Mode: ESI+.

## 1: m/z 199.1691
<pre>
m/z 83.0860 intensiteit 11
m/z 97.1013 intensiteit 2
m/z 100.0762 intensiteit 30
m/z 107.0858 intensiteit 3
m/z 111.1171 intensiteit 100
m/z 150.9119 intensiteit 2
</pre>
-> C12H23O2+; most likely C12H22O2 as [M+H]+. No structure assigned. Estimated probability 0.98. Retention 398 s.
Possible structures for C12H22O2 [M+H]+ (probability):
0.21 1-Octen-3-yl butyrate, C=CC(CCCCC)OC(=O)CCC
0.09 oct-7-enyl butanoate, C=CCCCCCCOC(=O)CCC
0.04 [(Z)-oct-5-enyl] 2-methylpropanoate, CCC=CCCCCOC(=O)C(C)C
0.66 not listed
Fragment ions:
111.1171 = C8H15+ (C4H8O2 lost)
83.0860 = C6H11+

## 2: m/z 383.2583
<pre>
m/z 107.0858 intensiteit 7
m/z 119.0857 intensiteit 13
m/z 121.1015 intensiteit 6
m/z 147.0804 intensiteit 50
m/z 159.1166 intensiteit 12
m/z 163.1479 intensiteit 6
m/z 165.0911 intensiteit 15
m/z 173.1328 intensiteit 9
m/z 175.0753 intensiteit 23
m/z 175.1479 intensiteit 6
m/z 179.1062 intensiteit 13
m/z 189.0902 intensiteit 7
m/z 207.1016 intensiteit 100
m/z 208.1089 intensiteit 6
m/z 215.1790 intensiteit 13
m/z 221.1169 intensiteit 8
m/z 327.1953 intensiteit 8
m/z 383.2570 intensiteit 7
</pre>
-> Ion formula C25H35O3+; adduct and structure open. Class: Prenol lipids. Estimated probability 0.99. Retention 399 s.
Fragment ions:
383.2570 = C25H35O3+ (precursor)
327.1953 = C21H27O3+ (C4H8 lost)
221.1169 = C13H17O3+
215.1790 = C16H23+
207.1016 = C12H15O3+
179.1062 = C11H15O2+
175.1479 = C13H19+
175.0753 = C11H11O2+
173.1328 = C13H17+
165.0911 = C10H13O2+
163.1479 = C12H19+
159.1166 = C12H15+
147.0804 = C10H11O+
121.1015 = C9H13+
119.0857 = C9H11+
107.0858 = C8H11+

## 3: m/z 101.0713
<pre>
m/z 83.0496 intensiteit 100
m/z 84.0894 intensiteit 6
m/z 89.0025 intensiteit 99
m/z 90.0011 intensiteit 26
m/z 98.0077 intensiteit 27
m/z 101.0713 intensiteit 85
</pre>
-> Not annotated. Retention 406 s.

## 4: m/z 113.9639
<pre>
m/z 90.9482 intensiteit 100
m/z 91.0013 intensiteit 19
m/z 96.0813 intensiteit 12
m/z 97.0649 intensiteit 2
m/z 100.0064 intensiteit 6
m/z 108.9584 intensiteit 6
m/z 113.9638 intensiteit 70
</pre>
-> Not annotated. Retention 409 s.

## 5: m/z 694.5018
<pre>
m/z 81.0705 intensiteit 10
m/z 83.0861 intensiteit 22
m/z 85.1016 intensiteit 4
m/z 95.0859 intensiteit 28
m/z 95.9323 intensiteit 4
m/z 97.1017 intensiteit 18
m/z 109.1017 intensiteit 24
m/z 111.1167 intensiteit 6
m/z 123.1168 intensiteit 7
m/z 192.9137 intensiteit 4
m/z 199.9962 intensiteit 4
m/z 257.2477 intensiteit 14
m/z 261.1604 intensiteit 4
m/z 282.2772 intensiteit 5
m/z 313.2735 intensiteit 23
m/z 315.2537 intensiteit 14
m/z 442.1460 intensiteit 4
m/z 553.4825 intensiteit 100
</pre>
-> Ion formula C36H73NO9P+; adduct and structure open. Class: Glycerophospholipids. Estimated probability 0.99. Retention 413 s.
Fragment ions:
553.4825 = C34H65O5+
315.2537 = C18H35O4+
313.2735 = C19H37O3+
257.2477 = C16H33O2+
123.1168 = C9H15+
111.1167 = C8H15+
109.1017 = C8H13+
97.1017 = C7H13+
95.0859 = C7H11+
85.1016 = C6H13+
83.0861 = C6H11+
81.0705 = C6H9+

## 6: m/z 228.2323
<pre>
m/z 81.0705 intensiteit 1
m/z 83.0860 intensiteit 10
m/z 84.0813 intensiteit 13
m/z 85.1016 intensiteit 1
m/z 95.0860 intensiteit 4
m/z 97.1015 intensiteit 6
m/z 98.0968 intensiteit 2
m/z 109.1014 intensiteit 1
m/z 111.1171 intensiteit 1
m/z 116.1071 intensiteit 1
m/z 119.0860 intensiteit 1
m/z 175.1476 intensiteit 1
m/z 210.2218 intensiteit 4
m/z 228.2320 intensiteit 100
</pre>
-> C14H30NO+; most likely C14H29NO as [M+H]+. No structure assigned. Estimated probability 0.93. Retention 423 s.
Possible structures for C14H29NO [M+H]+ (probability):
0.14 N-tetradecylidenehydroxylamine, CCCCCCCCCCCCCC=NO
0.86 not listed
Fragment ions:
228.2320 = C14H30NO+ (precursor)
210.2218 = C14H28N+ (H2O lost)
116.1071 = C6H14NO+
111.1171 = C8H15+
109.1014 = C8H13+
98.0968 = C6H12N+
97.1015 = C7H13+
95.0860 = C7H11+
85.1016 = C6H13+
84.0813 = C5H10N+
83.0860 = C6H11+
81.0705 = C6H9+

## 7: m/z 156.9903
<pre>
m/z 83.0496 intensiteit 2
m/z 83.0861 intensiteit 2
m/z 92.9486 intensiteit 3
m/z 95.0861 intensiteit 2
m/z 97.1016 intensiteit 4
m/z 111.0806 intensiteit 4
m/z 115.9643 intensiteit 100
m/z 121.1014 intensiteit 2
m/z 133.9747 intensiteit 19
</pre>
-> No annotation. Retention 428 s.

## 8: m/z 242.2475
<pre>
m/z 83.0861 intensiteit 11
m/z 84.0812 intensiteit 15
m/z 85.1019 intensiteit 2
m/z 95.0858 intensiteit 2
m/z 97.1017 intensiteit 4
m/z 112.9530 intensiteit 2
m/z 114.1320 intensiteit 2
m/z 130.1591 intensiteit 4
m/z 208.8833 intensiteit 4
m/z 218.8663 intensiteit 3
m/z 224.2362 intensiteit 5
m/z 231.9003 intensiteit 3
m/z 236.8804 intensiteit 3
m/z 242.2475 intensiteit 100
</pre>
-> C15H32NO+; most likely C15H31NO as [M+H]+. No structure assigned. Estimated probability 0.92. Retention 449 s.
Possible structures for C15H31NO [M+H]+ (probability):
0.09 octapinol, CCCC(CCC)CC1CCN(CCO)CC1
0.05 CCCCCCCCCCC=CCC(O)CN (in silico)
0.86 not listed
Fragment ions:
242.2475 = C15H32NO+ (precursor)
130.1591 = C8H20N+
97.1017 = C7H13+
95.0858 = C7H11+
85.1019 = C6H13+
84.0812 = C5H10N+
83.0861 = C6H11+

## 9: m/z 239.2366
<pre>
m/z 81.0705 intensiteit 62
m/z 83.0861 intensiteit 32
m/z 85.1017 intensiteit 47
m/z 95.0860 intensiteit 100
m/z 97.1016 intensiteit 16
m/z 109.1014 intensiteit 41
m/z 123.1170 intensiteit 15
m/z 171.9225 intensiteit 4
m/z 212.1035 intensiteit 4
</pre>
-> Ion formula C16H31O+; adduct and structure open. Class: Fatty Acyls. Estimated probability 1.00. Retention 451 s.
Fragment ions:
123.1170 = C9H15+
109.1014 = C8H13+
97.1016 = C7H13+
95.0860 = C7H11+
85.1017 = C6H13+
83.0861 = C6H11+
81.0705 = C6H9+

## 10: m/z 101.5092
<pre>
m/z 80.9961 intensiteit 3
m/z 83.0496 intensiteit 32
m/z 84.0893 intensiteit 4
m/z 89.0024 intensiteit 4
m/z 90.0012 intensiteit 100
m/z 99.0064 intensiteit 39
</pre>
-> Unassigned. Retention 454 s.

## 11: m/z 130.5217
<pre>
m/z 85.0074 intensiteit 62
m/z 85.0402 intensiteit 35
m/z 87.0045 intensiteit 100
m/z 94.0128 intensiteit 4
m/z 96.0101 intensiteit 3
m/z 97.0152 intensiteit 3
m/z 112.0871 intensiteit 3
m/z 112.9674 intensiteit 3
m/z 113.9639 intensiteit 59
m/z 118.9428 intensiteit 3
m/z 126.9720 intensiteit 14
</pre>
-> Unassigned. Retention 461 s.

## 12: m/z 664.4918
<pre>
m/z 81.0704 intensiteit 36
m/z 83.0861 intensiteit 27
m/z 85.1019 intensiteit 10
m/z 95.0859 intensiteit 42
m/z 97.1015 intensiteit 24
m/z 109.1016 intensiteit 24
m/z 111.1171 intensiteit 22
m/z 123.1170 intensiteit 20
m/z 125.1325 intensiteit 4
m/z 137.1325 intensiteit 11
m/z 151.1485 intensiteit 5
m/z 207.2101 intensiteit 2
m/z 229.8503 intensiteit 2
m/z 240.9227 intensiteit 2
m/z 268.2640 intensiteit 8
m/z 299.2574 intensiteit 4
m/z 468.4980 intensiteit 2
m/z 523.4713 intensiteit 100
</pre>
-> [M+H]+ of PE 30:0, C35H70NO8P (rule-based lipid annotation). Sum composition; the individual chains are not resolved. Retention 465 s.
Fragment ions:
523.4713 = C33H63O4+
299.2574 = C18H35O3+
268.2640 = C17H34NO+
151.1485 = C11H19+
137.1325 = C10H17+
123.1170 = C9H15+
111.1171 = C8H15+
109.1016 = C8H13+
97.1015 = C7H13+
95.0859 = C7H11+
85.1019 = C6H13+
83.0861 = C6H11+
81.0704 = C6H9+

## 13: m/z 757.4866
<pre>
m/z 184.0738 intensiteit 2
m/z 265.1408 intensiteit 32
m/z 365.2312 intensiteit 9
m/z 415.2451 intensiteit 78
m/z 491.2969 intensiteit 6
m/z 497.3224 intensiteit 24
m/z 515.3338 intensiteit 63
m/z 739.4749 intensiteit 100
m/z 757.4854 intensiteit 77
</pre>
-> C42H70NaO10+; most likely C42H70O10 as [M+Na]+. No structure assigned. Class: Prenol lipids. Estimated probability 0.98. Retention 468 s.
Possible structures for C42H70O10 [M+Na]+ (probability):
0.48 17-Epi-deoxy(O-8)-salinomycin, CCC(C(=O)O)C1CCC(C)C(C(C)C(O)C(C)C(=O)C(CC)C2OC3(C=CCC4(CCC(C)(C5CCC(O)(CC)C(C)O5)O4)O3)C(C)CC2C)O1
0.22 CCC1CCC(C2(C)CCC3(O2)OC2(CCC3=O)OC(C(CC)C(=O)C(C)C(O)C(C)C3OC(C(CC)C(=O)O)CCC3C)C(C)CC2C)OC1C
0.05 CCC(CC(C)C(O)C(C)C1OC(C(CC)C(=O)O)CCC1C)C1OC2(C=CC(=O)C3(CCC(C)(C4CCC(O)(CC)C(C)O4)O3)O2)C(C)CC1C
0.25 not listed
Fragment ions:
757.4854 = C42H70NaO10+ (precursor)
739.4749 = C42H68NaO9+ (H2O lost)
515.3338 = C29H48NaO6+
497.3224 = C29H46NaO5+
491.2969 = C26H44NaO7+
415.2451 = C23H36NaO5+
265.1408 = C13H22NaO4+

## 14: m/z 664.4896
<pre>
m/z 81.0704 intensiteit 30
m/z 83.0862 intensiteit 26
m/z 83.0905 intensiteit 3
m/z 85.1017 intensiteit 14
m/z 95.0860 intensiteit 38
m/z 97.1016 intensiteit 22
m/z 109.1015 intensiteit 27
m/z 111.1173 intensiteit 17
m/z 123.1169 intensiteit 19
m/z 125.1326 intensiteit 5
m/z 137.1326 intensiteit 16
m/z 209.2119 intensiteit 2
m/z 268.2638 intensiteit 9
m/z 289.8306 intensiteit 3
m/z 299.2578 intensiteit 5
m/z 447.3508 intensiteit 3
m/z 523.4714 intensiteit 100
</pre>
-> [M+H]+ of PE 30:0, C35H70NO8P (rule-based lipid annotation). Retention 472 s.
Fragment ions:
523.4714 = C33H63O4+
299.2578 = C18H35O3+
268.2638 = C17H34NO+
137.1326 = C10H17+
125.1326 = C9H17+
123.1169 = C9H15+
111.1173 = C8H15+
109.1015 = C8H13+
97.1016 = C7H13+
95.0860 = C7H11+
85.1017 = C6H13+
83.0862 = C6H11+
81.0704 = C6H9+

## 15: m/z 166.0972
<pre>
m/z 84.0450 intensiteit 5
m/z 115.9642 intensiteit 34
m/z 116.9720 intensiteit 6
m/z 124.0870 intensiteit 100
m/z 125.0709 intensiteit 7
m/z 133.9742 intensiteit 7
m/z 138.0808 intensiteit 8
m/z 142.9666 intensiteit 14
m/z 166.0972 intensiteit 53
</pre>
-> C8H12N3O+; most likely C8H11N3O as [M+H]+. No structure assigned. Estimated probability 0.91. Retention 475 s.
Fragment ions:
166.0972 = C8H12N3O+ (precursor)
125.0709 = C6H9N2O+ (C2H3N lost)
124.0870 = C6H10N3+ (C2H2O lost)
84.0450 = C4H6NO+ (C4H6N2 lost)

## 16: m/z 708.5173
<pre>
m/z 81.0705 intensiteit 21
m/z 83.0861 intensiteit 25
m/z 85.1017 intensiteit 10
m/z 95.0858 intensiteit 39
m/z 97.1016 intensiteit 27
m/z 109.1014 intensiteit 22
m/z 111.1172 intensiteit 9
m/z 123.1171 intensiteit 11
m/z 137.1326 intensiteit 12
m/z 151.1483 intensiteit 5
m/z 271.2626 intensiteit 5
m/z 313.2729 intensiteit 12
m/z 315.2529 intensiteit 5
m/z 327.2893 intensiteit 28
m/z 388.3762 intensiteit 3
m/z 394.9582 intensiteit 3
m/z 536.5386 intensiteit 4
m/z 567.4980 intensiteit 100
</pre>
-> Ion formula C37H75NO9P+; adduct and structure open. Estimated probability 0.96. Retention 475 s.
Fragment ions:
567.4980 = C35H67O5+
536.5386 = C35H70NO2+
327.2893 = C20H39O3+
315.2529 = C18H35O4+
313.2729 = C19H37O3+
271.2626 = C17H35O2+
151.1483 = C11H19+
137.1326 = C10H17+
123.1171 = C9H15+
111.1172 = C8H15+
109.1014 = C8H13+
97.1016 = C7H13+
95.0858 = C7H11+
85.1017 = C6H13+
83.0861 = C6H11+
81.0705 = C6H9+

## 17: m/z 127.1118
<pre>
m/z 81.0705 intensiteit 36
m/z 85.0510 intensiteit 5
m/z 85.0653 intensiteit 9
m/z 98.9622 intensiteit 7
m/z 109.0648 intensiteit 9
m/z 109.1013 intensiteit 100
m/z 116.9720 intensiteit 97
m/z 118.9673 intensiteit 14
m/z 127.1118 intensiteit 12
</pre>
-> C8H15O+; most likely C8H14O as [M+H]+. No structure assigned. Class: Organooxygen compounds. Estimated probability 0.98. Retention 478 s.
Possible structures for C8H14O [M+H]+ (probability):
0.35 sulcatone, CC(=O)CCC=C(C)C
0.15 oct-4-en-2-one, CCCC=CCC(C)=O
0.06 5-Methyl-5-hepten-2-one, CC=C(C)CCC(C)=O
0.04 5-Octenal, CCC=CCCCC=O
0.40 not listed
Fragment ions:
127.1118 = C8H15O+ (precursor)
109.1013 = C8H13+ (H2O lost)
85.0653 = C5H9O+ (C3H6 lost)
81.0705 = C6H9+ (C2H6O lost)

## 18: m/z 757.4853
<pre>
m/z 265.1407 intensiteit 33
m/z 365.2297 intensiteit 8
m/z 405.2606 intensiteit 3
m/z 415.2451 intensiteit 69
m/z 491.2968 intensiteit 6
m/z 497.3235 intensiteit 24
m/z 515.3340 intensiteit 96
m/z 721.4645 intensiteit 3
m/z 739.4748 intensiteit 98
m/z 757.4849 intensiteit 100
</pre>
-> C42H70NaO10+; most likely C42H70O10 as [M+Na]+. No structure assigned. Class: Prenol lipids. Estimated probability 0.98. Retention 480 s.
Possible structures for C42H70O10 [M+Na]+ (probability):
0.48 17-Epi-deoxy(O-8)-salinomycin, CCC(C(=O)O)C1CCC(C)C(C(C)C(O)C(C)C(=O)C(CC)C2OC3(C=CCC4(CCC(C)(C5CCC(O)(CC)C(C)O5)O4)O3)C(C)CC2C)O1
0.22 CCC1CCC(C2(C)CCC3(O2)OC2(CCC3=O)OC(C(CC)C(=O)C(C)C(O)C(C)C3OC(C(CC)C(=O)O)CCC3C)C(C)CC2C)OC1C
0.05 CCC(CC(C)C(O)C(C)C1OC(C(CC)C(=O)O)CCC1C)C1OC2(C=CC(=O)C3(CCC(C)(C4CCC(O)(CC)C(C)O4)O3)O2)C(C)CC1C
0.25 not listed
Fragment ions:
757.4849 = C42H70NaO10+ (precursor)
739.4748 = C42H68NaO9+ (H2O lost)
515.3340 = C29H48NaO6+
497.3235 = C29H46NaO5+
491.2968 = C26H44NaO7+
415.2451 = C23H36NaO5+
365.2297 = C19H34NaO5+
265.1407 = C13H22NaO4+

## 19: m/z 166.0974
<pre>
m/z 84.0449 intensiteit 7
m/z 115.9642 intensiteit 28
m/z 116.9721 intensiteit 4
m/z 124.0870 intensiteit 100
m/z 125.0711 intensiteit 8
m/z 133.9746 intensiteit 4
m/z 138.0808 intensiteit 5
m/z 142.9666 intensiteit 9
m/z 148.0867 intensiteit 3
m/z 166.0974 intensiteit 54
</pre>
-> C8H12N3O+; most likely C8H11N3O as [M+H]+. No structure assigned. Class: Organonitrogen compounds. Estimated probability 0.95. Retention 482 s.
Possible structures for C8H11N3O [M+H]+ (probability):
0.05 N-(4,6-dimethylpyrimidin-2-yl)acetamide, CC(=O)Nc1nc(C)cc(C)n1
0.05 N-(2,5-dimethylpyrimidin-4-yl)acetamide, CC(=O)Nc1nc(C)ncc1C (in silico)
0.90 not listed
Fragment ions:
166.0974 = C8H12N3O+ (precursor)
125.0711 = C6H9N2O+ (C2H3N lost)
124.0870 = C6H10N3+ (C2H2O lost)
84.0449 = C4H6NO+ (C4H6N2 lost)

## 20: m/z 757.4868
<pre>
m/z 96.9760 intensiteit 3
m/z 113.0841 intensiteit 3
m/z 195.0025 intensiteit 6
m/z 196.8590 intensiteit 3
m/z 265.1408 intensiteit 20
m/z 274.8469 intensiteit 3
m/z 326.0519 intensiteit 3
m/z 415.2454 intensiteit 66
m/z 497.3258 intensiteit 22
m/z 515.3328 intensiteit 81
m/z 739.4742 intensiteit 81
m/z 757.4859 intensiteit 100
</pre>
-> C42H70NaO10+; most likely C42H70O10 as [M+Na]+. No structure assigned. Class: Prenol lipids. Estimated probability 0.98. Retention 486 s.
Possible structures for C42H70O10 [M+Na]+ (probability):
0.48 17-Epi-deoxy(O-8)-salinomycin, CCC(C(=O)O)C1CCC(C)C(C(C)C(O)C(C)C(=O)C(CC)C2OC3(C=CCC4(CCC(C)(C5CCC(O)(CC)C(C)O5)O4)O3)C(C)CC2C)O1
0.22 CCC1CCC(C2(C)CCC3(O2)OC2(CCC3=O)OC(C(CC)C(=O)C(C)C(O)C(C)C3OC(C(CC)C(=O)O)CCC3C)C(C)CC2C)OC1C
0.05 CCC(CC(C)C(O)C(C)C1OC(C(CC)C(=O)O)CCC1C)C1OC2(C=CC(=O)C3(CCC(C)(C4CCC(O)(CC)C(C)O4)O3)O2)C(C)CC1C
0.25 not listed
Fragment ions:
757.4859 = C42H70NaO10+ (precursor)
739.4742 = C42H68NaO9+ (H2O lost)
515.3328 = C29H48NaO6+
415.2454 = C23H36NaO5+
265.1408 = C13H22NaO4+

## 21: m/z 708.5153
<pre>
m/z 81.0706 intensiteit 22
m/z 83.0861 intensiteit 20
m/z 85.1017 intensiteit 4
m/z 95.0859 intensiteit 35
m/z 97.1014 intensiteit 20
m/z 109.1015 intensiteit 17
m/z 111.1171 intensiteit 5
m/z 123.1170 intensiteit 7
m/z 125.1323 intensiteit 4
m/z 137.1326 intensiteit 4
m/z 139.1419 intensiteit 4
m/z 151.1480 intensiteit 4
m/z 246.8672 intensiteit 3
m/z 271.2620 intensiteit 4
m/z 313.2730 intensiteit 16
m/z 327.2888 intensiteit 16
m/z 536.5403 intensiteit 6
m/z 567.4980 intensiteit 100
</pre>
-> Ion formula C37H75NO9P+; adduct and structure open. Class: Glycerophospholipids. Estimated probability 0.96. Retention 487 s.
Fragment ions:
567.4980 = C35H67O5+
536.5403 = C35H70NO2+
327.2888 = C20H39O3+
313.2730 = C19H37O3+
125.1323 = C9H17+
123.1170 = C9H15+
111.1171 = C8H15+
109.1015 = C8H13+
97.1014 = C7H13+
95.0859 = C7H11+
85.1017 = C6H13+
83.0861 = C6H11+
81.0706 = C6H9+

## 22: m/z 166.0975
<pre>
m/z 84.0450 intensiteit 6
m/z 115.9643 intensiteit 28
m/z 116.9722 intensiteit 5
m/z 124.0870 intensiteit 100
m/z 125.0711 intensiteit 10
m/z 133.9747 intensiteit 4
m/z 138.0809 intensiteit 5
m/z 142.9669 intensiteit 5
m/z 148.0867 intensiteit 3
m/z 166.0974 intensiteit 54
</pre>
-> C8H12N3O+; most likely C8H11N3O as [M+H]+. No structure assigned. Estimated probability 0.95. Retention 488 s.
Possible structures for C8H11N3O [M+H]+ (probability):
0.05 N-(4,6-dimethylpyrimidin-2-yl)acetamide, CC(=O)Nc1nc(C)cc(C)n1
0.05 N-(2,5-dimethylpyrimidin-4-yl)acetamide, CC(=O)Nc1nc(C)ncc1C (in silico)
0.90 not listed
Fragment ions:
166.0974 = C8H12N3O+ (precursor)
125.0711 = C6H9N2O+ (C2H3N lost)
124.0870 = C6H10N3+ (C2H2O lost)
84.0450 = C4H6NO+ (C4H6N2 lost)

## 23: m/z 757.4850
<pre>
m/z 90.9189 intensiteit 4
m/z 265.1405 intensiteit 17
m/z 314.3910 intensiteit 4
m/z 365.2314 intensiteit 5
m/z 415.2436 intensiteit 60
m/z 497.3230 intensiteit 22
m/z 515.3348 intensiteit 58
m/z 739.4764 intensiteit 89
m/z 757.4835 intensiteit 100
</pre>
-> C42H70NaO10+; most likely C42H70O10 as [M+Na]+. No structure assigned. Class: Prenol lipids. Estimated probability 0.98. Retention 492 s.
Possible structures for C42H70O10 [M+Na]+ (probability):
0.48 17-Epi-deoxy(O-8)-salinomycin, CCC(C(=O)O)C1CCC(C)C(C(C)C(O)C(C)C(=O)C(CC)C2OC3(C=CCC4(CCC(C)(C5CCC(O)(CC)C(C)O5)O4)O3)C(C)CC2C)O1
0.22 CCC1CCC(C2(C)CCC3(O2)OC2(CCC3=O)OC(C(CC)C(=O)C(C)C(O)C(C)C3OC(C(CC)C(=O)O)CCC3C)C(C)CC2C)OC1C
0.05 CCC(CC(C)C(O)C(C)C1OC(C(CC)C(=O)O)CCC1C)C1OC2(C=CC(=O)C3(CCC(C)(C4CCC(O)(CC)C(C)O4)O3)O2)C(C)CC1C
0.25 not listed
Fragment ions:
757.4835 = C42H70NaO10+ (precursor)
739.4764 = C42H68NaO9+ (H2O lost)
515.3348 = C29H48NaO6+
497.3230 = C29H46NaO5+
415.2436 = C32H31+
265.1405 = C13H22NaO4+

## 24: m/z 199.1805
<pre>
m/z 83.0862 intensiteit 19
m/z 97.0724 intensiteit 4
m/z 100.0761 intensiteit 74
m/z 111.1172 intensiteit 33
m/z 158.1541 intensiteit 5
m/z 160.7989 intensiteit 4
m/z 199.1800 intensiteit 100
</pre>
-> Ion formula probably C11H23N2O+. This ion alone may not settle the call. Estimated probability 0.68. Retention 493 s.
Fragment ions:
199.1800 = C11H23N2O+ (precursor)
158.1541 = C9H20NO+ (C2H3N lost)
111.1172 = C8H15+ (C3H8N2O lost)
100.0761 = C5H10NO+ (C6H13N lost)
83.0862 = C6H11+

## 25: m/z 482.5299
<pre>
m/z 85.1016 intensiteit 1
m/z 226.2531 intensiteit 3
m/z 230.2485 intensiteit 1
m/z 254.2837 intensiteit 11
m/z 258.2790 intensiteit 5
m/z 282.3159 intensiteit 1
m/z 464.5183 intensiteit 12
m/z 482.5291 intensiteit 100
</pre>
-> C32H68NO+; most likely C32H67NO as [M+H]+. No structure assigned. Estimated probability 0.81. Retention 498 s.
Possible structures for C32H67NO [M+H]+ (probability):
0.43 N-hexadecylhexadecan-1-amine oxide, CCCCCCCCCCCCCCCC[NH+]([O-])CCCCCCCCCCCCCCCC
0.57 not listed
Fragment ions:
482.5291 = C32H68NO+ (precursor)
464.5183 = C32H66N+ (H2O lost)
282.3159 = C19H40N+
258.2790 = C16H36NO+
254.2837 = C17H36N+
230.2485 = C14H32NO+
226.2531 = C15H32N+
85.1016 = C6H13+

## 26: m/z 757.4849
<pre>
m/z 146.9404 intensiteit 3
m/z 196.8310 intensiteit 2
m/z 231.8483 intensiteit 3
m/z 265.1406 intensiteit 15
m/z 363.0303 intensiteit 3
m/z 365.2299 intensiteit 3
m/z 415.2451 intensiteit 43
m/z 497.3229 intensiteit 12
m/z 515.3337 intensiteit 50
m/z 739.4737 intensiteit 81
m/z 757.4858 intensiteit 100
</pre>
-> C42H70NaO10+; most likely C42H70O10 as [M+Na]+. No structure assigned. Class: Prenol lipids. Estimated probability 0.98. Retention 499 s.
Possible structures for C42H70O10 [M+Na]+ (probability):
0.48 17-Epi-deoxy(O-8)-salinomycin, CCC(C(=O)O)C1CCC(C)C(C(C)C(O)C(C)C(=O)C(CC)C2OC3(C=CCC4(CCC(C)(C5CCC(O)(CC)C(C)O5)O4)O3)C(C)CC2C)O1
0.22 CCC1CCC(C2(C)CCC3(O2)OC2(CCC3=O)OC(C(CC)C(=O)C(C)C(O)C(C)C3OC(C(CC)C(=O)O)CCC3C)C(C)CC2C)OC1C
0.05 CCC(CC(C)C(O)C(C)C1OC(C(CC)C(=O)O)CCC1C)C1OC2(C=CC(=O)C3(CCC(C)(C4CCC(O)(CC)C(C)O4)O3)O2)C(C)CC1C
0.25 not listed
Fragment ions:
757.4858 = C42H70NaO10+ (precursor)
739.4737 = C42H68NaO9+ (H2O lost)
515.3337 = C29H48NaO6+
497.3229 = C29H46NaO5+
415.2451 = C23H36NaO5+
365.2299 = C19H34NaO5+
265.1406 = C13H22NaO4+

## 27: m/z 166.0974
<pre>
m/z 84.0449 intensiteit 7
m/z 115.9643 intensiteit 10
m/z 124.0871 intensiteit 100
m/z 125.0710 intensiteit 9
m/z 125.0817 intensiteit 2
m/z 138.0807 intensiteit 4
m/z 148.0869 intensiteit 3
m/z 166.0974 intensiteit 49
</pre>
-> C8H12N3O+; most likely C8H11N3O as [M+H]+. No structure assigned. Estimated probability 0.97. Retention 500 s.
Possible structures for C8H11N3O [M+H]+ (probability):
0.05 N-(4,6-dimethylpyrimidin-2-yl)acetamide, CC(=O)Nc1nc(C)cc(C)n1
0.05 N-(2,5-dimethylpyrimidin-4-yl)acetamide, CC(=O)Nc1nc(C)ncc1C (in silico)
0.90 not listed
Fragment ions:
166.0974 = C8H12N3O+ (precursor)
125.0710 = C6H9N2O+ (C2H3N lost)
124.0871 = C6H10N3+ (C2H2O lost)
84.0449 = C4H6NO+ (C4H6N2 lost)

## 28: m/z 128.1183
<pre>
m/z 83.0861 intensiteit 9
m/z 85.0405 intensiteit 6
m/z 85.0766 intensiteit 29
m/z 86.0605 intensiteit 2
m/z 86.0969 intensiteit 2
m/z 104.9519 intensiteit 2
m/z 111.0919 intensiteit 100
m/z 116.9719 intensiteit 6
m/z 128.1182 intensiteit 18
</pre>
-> C6H14N3+; most likely C6H13N3 as [M+H]+. No structure assigned. Estimated probability 0.97. Retention 500 s.
Fragment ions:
128.1182 = C6H14N3+ (precursor)
111.0919 = C6H11N2+ (NH3 lost)
85.0766 = C4H9N2+ (C2H5N lost)

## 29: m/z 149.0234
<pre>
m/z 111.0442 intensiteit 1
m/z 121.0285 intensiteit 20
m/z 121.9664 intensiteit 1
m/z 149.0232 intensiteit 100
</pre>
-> Ion formula C8H5O3+; adduct and structure open. Estimated probability 0.98. Retention 500 s.
Fragment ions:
149.0232 = C8H5O3+ (precursor)
121.0285 = C7H5O2+ (CO lost)

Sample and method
Source: Streptomyces albus
Acquired on: Q Exactive
Preparation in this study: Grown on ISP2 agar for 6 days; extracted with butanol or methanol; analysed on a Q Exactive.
This injection: strain: ATCC 21838; time: 6 days; medium: ISP2 agar
Dataset: Streptomyces albus ATCC 21838
Accession: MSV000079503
